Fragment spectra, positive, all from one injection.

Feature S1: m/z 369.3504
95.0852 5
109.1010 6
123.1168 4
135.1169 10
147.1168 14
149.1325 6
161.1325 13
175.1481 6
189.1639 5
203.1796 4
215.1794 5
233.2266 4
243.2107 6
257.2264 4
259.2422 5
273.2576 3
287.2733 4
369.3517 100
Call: Fragments: 243.2107 C18H27+, 161.1325 C12H17+, 147.1168 C11H15+, 135.1169 C10H15+. The ion is C27H45+. Likely class: Steroids and steroid derivatives. Retention 1672 s.

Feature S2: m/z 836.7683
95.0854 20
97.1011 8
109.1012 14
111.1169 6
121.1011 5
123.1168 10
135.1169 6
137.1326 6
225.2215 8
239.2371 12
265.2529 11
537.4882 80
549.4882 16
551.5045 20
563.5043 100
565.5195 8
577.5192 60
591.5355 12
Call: Fragments: 577.5192 C37H69O4+, 563.5043 C36H67O4+, 551.5045 C35H67O4+, 549.4882 C35H65O4+, 537.4882 C34H65O4+, 95.0854 C7H11+. [M+NH4]+ of TG 49:1, C52H98O6 (rule-based lipid annotation). Retention 1672 s.

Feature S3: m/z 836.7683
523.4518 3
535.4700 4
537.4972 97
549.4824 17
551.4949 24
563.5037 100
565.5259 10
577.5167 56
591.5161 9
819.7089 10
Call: Fragments: 577.5167 C37H69O4+, 563.5037 C36H67O4+. Ion C52H102NO6+, likely [M+NH4]+ of C52H98O6; structure open. Retention 1672 s.

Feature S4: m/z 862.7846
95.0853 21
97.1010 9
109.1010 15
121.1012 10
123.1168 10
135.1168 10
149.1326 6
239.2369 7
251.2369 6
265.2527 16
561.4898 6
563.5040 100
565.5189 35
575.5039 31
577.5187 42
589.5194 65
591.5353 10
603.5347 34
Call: Peaks explained: 589.5194 C38H69O4+, 563.5040 C36H67O4+. [M+NH4]+ of TG 51:2, C54H100O6 (rule-based lipid annotation). Retention 1674 s.

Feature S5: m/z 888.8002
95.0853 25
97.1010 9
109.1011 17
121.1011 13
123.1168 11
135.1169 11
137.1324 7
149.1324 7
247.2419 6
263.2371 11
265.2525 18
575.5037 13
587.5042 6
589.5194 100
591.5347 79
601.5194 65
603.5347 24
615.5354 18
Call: Fragments: 591.5347 C38H71O4+, 589.5194 C38H69O4+. triacylglycerol; TG 53:3; C56H102O6; [M+NH4]+. Retention 1674 s.

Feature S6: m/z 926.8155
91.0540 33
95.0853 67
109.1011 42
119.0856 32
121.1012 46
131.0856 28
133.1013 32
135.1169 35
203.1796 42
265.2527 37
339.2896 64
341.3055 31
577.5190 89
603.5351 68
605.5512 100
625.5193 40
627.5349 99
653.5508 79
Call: Assigned ions: 653.5508 C43H73O4+, 627.5349 C41H71O4+, 605.5512 C39H73O4+, 603.5351 C39H71O4+, 577.5190 C37H69O4+, 95.0853 C7H11+. [M+NH4]+ of TG 56:5, C59H104O6 (rule-based lipid annotation). Retention 1675 s.

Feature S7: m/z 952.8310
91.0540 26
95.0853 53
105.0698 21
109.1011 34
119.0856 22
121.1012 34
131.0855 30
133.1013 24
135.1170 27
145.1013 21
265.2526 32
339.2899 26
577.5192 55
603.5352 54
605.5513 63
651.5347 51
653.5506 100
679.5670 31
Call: Main product ions: 653.5506 C43H73O4+, 605.5513 C39H73O4+, 577.5192 C37H69O4+. [M+NH4]+ of TG 58:6, C61H106O6 (rule-based lipid annotation). Sum composition; the individual chains are not resolved. Retention 1675 s.

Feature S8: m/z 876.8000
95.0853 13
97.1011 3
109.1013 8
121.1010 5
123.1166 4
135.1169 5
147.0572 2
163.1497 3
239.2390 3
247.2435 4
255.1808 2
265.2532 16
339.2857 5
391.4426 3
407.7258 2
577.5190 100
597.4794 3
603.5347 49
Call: Main product ions: 603.5347 C39H71O4+, 577.5190 C37H69O4+, 265.2532 C18H33O+, 135.1169 C10H15+, 109.1013 C8H13+, 95.0853 C7H11+. Level 3: TG 52:2 | C55H102O6 | [M+NH4]+. Retention 1677 s.

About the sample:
Source: Homo sapiens
Instrument: LTQ Velos ETD
Clinical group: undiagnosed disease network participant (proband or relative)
Method: LC-MS/MS lipidomics, positive mode
Material: blood plasma
Title: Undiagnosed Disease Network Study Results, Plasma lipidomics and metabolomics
